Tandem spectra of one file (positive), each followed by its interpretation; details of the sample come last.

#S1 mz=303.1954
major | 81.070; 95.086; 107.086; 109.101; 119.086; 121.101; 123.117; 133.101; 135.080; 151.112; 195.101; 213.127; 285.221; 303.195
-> The ion is C19H27O3+. Elutes at 608 s.
Annotated peaks: 303.195 C19H27O3+ precursor; 213.127 C15H17O+; 195.101 C11H15O3+; 151.112 C10H15O+; 123.117 C9H15+; 119.086 C9H11+; 109.101 C8H13+; 107.086 C8H11+; 95.086 C7H11+; 81.070 C6H9+

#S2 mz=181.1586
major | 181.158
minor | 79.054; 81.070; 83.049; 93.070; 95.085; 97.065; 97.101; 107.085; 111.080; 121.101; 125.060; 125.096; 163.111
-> The ion is C12H21O+. Elutes at 608 s.
Annotated peaks: 181.158 C12H21O+ precursor; 125.096 C8H13O+; 111.080 C7H11O+; 107.085 C8H11+; 97.101 C7H13+; 97.065 C6H9O+; 95.085 C7H11+; 93.070 C7H9+; 83.049 C5H7O+; 81.070 C6H9+; 79.054 C6H7+

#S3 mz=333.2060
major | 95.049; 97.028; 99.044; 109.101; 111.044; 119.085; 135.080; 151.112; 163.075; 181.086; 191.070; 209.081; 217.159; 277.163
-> No annotation. Elutes at 609 s.

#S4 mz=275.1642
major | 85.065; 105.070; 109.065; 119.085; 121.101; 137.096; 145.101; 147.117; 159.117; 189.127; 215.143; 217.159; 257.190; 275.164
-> The ion is C17H23O3+. Elutes at 610 s.
Annotated peaks: 275.164 C17H23O3+ precursor; 217.159 C15H21O+; 215.143 C15H19O+; 189.127 C13H17O+; 159.117 C12H15+; 147.117 C11H15+; 137.096 C9H13O+; 119.085 C9H11+; 109.065 C7H9O+; 105.070 C8H9+; 85.065 C5H9O+

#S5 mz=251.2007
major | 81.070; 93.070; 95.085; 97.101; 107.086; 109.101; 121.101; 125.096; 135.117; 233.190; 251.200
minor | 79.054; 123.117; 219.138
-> The ion is C16H27O2+. Elutes at 612 s.
Annotated peaks: 251.200 C16H27O2+ precursor; 233.190 C16H25O+; 135.117 C10H15+; 125.096 C8H13O+; 123.117 C9H15+; 109.101 C8H13+; 107.086 C8H11+; 97.101 C7H13+; 95.085 C7H11+; 93.070 C7H9+; 81.070 C6H9+; 79.054 C6H7+

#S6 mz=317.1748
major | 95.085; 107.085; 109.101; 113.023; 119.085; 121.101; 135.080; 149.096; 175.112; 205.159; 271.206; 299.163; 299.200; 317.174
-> The ion is C19H25O4+. Elutes at 614 s.
Annotated peaks: 317.174 C19H25O4+ precursor; 299.163 C19H23O3+; 205.159 C14H21O+; 175.112 C12H15O+; 149.096 C10H13O+; 119.085 C9H11+; 113.023 C5H5O3+; 109.101 C8H13+; 107.085 C8H11+; 95.085 C7H11+

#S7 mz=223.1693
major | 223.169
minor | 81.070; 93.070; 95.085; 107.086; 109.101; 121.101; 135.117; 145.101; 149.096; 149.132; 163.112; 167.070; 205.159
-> The ion is C14H23O2+. Elutes at 615 s.
Annotated peaks: 223.169 C14H23O2+ precursor; 205.159 C14H21O+; 163.112 C11H15O+; 149.132 C11H17+; 149.096 C10H13O+; 135.117 C10H15+; 109.101 C8H13+; 107.086 C8H11+; 95.085 C7H11+; 93.070 C7H9+; 81.070 C6H9+

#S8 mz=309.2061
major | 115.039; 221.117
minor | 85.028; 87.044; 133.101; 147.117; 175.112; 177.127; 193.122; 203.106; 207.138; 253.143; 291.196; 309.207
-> The ion is C18H29O4+. Elutes at 616 s.
Annotated peaks: 309.207 C18H29O4+ precursor; 291.196 C18H27O3+; 253.143 C14H21O4+; 221.117 C13H17O3+; 207.138 C13H19O2+; 193.122 C12H17O2+; 177.127 C12H17O+; 175.112 C12H15O+; 147.117 C11H15+; 115.039 C5H7O3+; 87.044 C4H7O2+; 85.028 C4H5O2+

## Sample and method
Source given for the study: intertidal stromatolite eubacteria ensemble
Acquired on: Q Exactive
Study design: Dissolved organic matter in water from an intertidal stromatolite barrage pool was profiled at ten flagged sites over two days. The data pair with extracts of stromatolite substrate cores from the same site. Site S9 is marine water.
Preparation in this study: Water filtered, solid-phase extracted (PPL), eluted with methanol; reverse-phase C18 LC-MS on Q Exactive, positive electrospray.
Site: S7
Method: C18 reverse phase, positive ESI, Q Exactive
Setting: stromatolite barrage pool
Material: pool water (dissolved organic matter)
Data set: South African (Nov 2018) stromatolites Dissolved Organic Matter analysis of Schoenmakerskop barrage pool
